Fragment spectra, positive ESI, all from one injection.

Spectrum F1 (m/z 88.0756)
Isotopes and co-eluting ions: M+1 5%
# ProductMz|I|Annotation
70.0654|39|C4H8N+ (loss of H2O)
71.0131|23|
88.0760|100|C4H10NO+ precursor
-> C4H10NO+; most likely C4H9NO as [M+H]+. No structure assigned. It comes off at 22.5 min. Collision energy 53.
Chance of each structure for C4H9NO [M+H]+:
- 2-(1-Aziridinyl)ethanol, OCCN1CC1: 0.17
- pyrrolidin-3-ol, OC1CCNC1: 0.06
- Morpholine, C1COCCN1: 0.06
- 3-aminobutan-2-one, CC(=O)C(C)N: 0.04
- something else: 0.67

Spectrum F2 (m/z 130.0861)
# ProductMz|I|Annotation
57.0703|100|C4H9+ (loss of C2H3NO2)
70.0655|34|C4H8N+ (loss of C2H4O2)
74.0965|61|C4H12N+ (loss of C2O2)
84.0811|47|C5H10N+ (loss of CH2O2)
-> C6H12NO2+; most likely C6H11NO2 as [M+H]+. No structure assigned. It comes off at 22.4 min. Collision energy 53.
Chance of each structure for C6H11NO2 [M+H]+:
- 2-iminohexanoic acid, CCCCC(=N)C(=O)O: 0.04
- 2-imino-3-methylpentanoic acid, CCC(C)C(=N)C(=O)O: 0.04
- Pipecolic acid, O=C(O)C1CCCCN1: 0.03
- something else: 0.89

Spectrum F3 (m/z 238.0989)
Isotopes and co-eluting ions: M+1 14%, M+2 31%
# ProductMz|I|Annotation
72.9374|5|
89.0389|9|C7H5+
98.9999|5|C5H4Cl+
115.0547|9|C9H7+
116.0623|8|
125.0157|100|C7H6Cl+
128.0625|10|C10H8+•
129.0702|6|C10H9+
153.0702|4|
163.0310|5|C10H8Cl+ (loss of C3H9NO)
179.0628|7|
207.0578|5|
220.0896|7|
238.1000|18|C13H17ClNO+ precursor
-> [M+H]+ of C13H16ClNO. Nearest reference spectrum Ketamine, O=C1CCCCC1(NC)c1ccccc1Cl; the fit is partial, so an isomer is as likely. It comes off at 22.0 min. Collision energy 53.

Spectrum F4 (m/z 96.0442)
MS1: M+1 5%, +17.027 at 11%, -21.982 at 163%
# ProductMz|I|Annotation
54.0841|4|
55.0377|5|
68.0498|8|C4H6N+ (loss of CO)
79.0419|21|C5H5N+•
96.0448|100|C5H6NO+ precursor
-> Composition C5H6NO+; not identified further. Possibly formed in the source. It comes off at 22.0 min. Collision energy 53.

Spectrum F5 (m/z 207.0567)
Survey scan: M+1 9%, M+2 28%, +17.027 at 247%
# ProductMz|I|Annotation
69.9055|17|
89.0387|21|C7H5+
95.0495|20|C6H7O+
103.8724|15|
115.0546|22|C9H7+ (loss of C3H5ClO)
120.9525|16|
125.0158|100|C7H6Cl+ (loss of C5H6O)
207.0581|19|C12H12ClO+ precursor
-> Composition C12H12ClO+; not identified further. It comes off at 22.3 min. Collision energy 53.

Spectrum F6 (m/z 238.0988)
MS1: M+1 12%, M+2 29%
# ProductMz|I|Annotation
72.9374|5|
89.0388|8|C7H5+
98.9999|4|C5H4Cl+
115.0546|6|C9H7+
116.0624|8|
125.0157|100|C7H6Cl+ chlorobenzyl
128.0624|9|
129.0701|7|C10H9+
163.0312|7|C10H8Cl+ (loss of C3H9NO)
179.0629|8|
207.0581|7|
220.0892|8|
238.0998|24|C13H17ClNO+ precursor
-> Neutral formula C13H16ClNO ([M+H]+); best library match Ketamine, SMILES CNC1(c2ccccc2Cl)CCCCC1=O. Stereochemistry is not determined. It comes off at 22.4 min. Collision energy 53.

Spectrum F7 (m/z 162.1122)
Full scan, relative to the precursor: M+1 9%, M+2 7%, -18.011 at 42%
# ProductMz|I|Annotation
52.0502|30|
60.0813|60|C3H10N+
76.9385|37|
85.0289|51|C4H5O2+ (loss of C3H11NO)
162.1130|100|C7H16NO3+ precursor
-> Composition C7H16NO3+; not identified further. It comes off at 22.5 min. Collision energy 53.

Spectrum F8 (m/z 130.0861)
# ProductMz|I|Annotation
57.0703|100|C4H9+ (loss of C2H3NO2)
70.0654|23|C4H8N+ (loss of C2H4O2)
74.0967|64|C4H12N+ (loss of C2O2)
84.0808|55|C5H10N+ (loss of CH2O2)
86.9306|24|
130.0864|25|C6H12NO2+ precursor
-> Composition C6H12NO2+; not identified further. It comes off at 22.8 min. Collision energy 53.
Chance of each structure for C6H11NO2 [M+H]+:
- Pipecolic acid, O=C(O)C1CCCCN1: 0.34
- something else: 0.66

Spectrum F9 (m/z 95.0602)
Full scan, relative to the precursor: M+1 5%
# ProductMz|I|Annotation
54.0344|100|C3H4N+ (loss of C2H3N)
55.0421|6|
91.9514|5|
95.0608|6|C5H7N2+ precursor
-> Composition C5H7N2+; not identified further. It comes off at 22.3 min. Collision energy 53.

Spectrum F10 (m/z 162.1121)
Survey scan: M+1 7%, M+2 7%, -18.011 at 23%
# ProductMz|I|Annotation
60.0812|72|C3H10N+
85.0620|44|
103.0392|59|C4H7O3+ (loss of C3H9N)
162.1133|100|C7H16NO3+ precursor
-> Composition C7H16NO3+; not identified further. It comes off at 22.1 min. Collision energy 53.

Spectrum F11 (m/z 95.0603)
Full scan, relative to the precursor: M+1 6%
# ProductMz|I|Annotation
54.0344|100|C3H4N+ (loss of C2H3N)
91.9495|4|
95.0607|9|C5H7N2+ precursor
-> Composition C5H7N2+; not identified further. It comes off at 22.7 min. Collision energy 53.

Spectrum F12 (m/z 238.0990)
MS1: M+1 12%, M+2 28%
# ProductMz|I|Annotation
72.9373|5|
89.0388|9|C7H5+
115.0546|7|C9H7+
116.0623|6|
125.0157|100|C7H6Cl+ chlorobenzyl
128.0624|10|C10H8+•
129.0704|7|C10H9+
163.0314|5|C10H8Cl+ (loss of C3H9NO)
179.0626|6|
207.0581|7|
220.0891|8|
238.0998|24|C13H17ClNO+ precursor
-> Ketamine, C13H16ClNO, [M+H]+, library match (level 2). SMILES CNC1(c2ccccc2Cl)CCCCC1=O No standard was run, so an isomer is possible. It comes off at 22.8 min. Collision energy 53.

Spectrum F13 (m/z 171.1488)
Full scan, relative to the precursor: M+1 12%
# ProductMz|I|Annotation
55.0547|50|C4H7+
65.9590|12|
72.0448|100|C3H6NO+ (loss of C6H13N)
89.0714|30|C3H9N2O+ (loss of C6H10)
171.1504|32|C9H19N2O+ precursor
-> C9H19N2O+; most likely C9H18N2O as [M+H]+. No structure assigned. It comes off at 22.1 min. Collision energy 53.
Chance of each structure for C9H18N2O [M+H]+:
- 3-Cyclohexyl-1,1-dimethylurea, CN(C)C(=O)NC1CCCCC1: 0.33
- N,N,4,4,6-pentamethyl-5,6-dihydro-1,3-oxazin-2-amine, CC1CC(C)(C)N=C(N(C)C)O1: 0.05
- something else: 0.62

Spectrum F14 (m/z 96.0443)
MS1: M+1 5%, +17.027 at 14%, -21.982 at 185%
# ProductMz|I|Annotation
55.0378|5|
61.0730|4|
68.0497|8|C4H6N+ (loss of CO)
79.0419|24|C5H5N+•
94.0317|4|
96.0447|100|C5H6NO+ precursor
-> Composition C5H6NO+; not identified further. Possibly formed in the source. It comes off at 22.4 min. Collision energy 53.

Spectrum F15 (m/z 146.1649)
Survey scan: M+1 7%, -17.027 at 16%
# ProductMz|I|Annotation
58.0656|17|C3H8N+ (loss of C4H12N2)
62.9295|13|
64.9276|25|
72.0811|100|C4H10N+ (*CCCCN)
84.0811|20|
112.1124|15|
123.9650|8|
129.1394|10|
-> Neutral formula C7H19N3 ([M+H]+); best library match spermidine, SMILES C(CCN)NCCCCN. Regioisomers cannot be ruled out by MS2. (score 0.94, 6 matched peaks). It comes off at 22.5 min. Collision energy 53.

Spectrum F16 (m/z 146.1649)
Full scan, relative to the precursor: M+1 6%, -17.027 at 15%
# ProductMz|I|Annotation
58.0657|6|C3H8N+ (loss of C4H12N2)
62.9294|8|
64.9276|34|
72.0811|100|C4H10N+ (*CCCCN)
84.0809|20|
112.1125|13|
123.9647|13|
146.1649|8|C7H20N3+ precursor
-> C7H19N3, seen as [M+H]+. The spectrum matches spermidine, NCCCCNCCCN (MSI level 2). No standard was run, so an isomer is possible. Class: Organonitrogen compounds. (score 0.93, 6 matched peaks). It comes off at 22.1 min. Collision energy 53.

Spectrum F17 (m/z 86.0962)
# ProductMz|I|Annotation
56.0499|26|C3H6N+ (loss of C2H6)
58.0656|51|C3H8N+ (loss of C2H4)
69.0701|19|C5H9+ (loss of NH3)
71.0733|74|
84.0298|18|
86.0967|100|C5H12N+ precursor
-> Composition C5H12N+; not identified further. It comes off at 22.5 min. Collision energy 53.

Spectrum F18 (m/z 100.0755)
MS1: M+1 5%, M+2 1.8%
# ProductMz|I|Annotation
58.0292|41|C2H4NO+ (loss of C3H6)
59.0326|40|
60.0449|100|C2H6NO+ (loss of C3H4)
60.0563|22|
-> Composition C5H10NO+; not identified further. It comes off at 21.9 min. Collision energy 53.

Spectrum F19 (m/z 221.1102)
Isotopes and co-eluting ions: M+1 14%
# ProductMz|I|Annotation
63.9511|19|
71.9901|21|C2H2NS+
90.0374|30|C3H8NS+
105.0707|24|C8H9+ (*c1c(C)cccc1C)
164.0531|45|C9H10NS+ (loss of C3H7N)
221.1118|100|C12H17N2S+ precursor
-> [M+H]+ of C12H16N2S: Xylazine, Cc1cccc(C)c1NC1=NCCCS1. Likely class: Benzene and substituted derivatives. It comes off at 22.6 min. Collision energy 53.
Chance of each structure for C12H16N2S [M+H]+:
- Xylazine, Cc1cccc(C)c1NC1=NCCCS1: 0.93
- something else: 0.07

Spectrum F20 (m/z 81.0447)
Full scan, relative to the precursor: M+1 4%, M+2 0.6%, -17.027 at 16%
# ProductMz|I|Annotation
53.8920|5|
53.9981|9|
54.0344|100|C3H4N+ (loss of HCN)
70.0003|5|
81.0450|34|C4H5N2+ precursor
-> Composition C4H5N2+; not identified further. It comes off at 22.3 min. Collision energy 53.
Chance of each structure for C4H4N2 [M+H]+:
- Pyrimidine, c1cncnc1: 0.07
- Pyrazine, c1cnccn1: 0.07
- something else: 0.86

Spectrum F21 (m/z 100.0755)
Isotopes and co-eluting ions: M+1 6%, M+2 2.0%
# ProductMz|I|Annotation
58.0292|51|C2H4NO+ (loss of C3H6)
59.0326|34|
60.0448|100|C2H6NO+ (loss of C3H4)
70.0370|18|
-> Composition C5H10NO+; not identified further. It comes off at 22.7 min. Collision energy 53.

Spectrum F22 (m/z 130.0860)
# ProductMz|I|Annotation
57.0703|100|C4H9+ (loss of C2H3NO2)
70.0654|39|C4H8N+ (loss of C2H4O2)
74.0966|74|C4H12N+ (loss of C2O2)
84.0812|24|C5H10N+ (loss of CH2O2)
-> Composition C6H12NO2+; not identified further. It comes off at 22.1 min. Collision energy 53.
Chance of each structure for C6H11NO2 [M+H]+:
- Pipecolic acid, O=C(O)C1CCCCN1: 0.34
- something else: 0.66

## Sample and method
Source: Rattus norvegicus
Acquired on: Thermo Q Exactive Orbitrap
Material: serum
Treatment: vehicle (saline)
Time: 3 weeks treatment
Health: control (group housed)
Sample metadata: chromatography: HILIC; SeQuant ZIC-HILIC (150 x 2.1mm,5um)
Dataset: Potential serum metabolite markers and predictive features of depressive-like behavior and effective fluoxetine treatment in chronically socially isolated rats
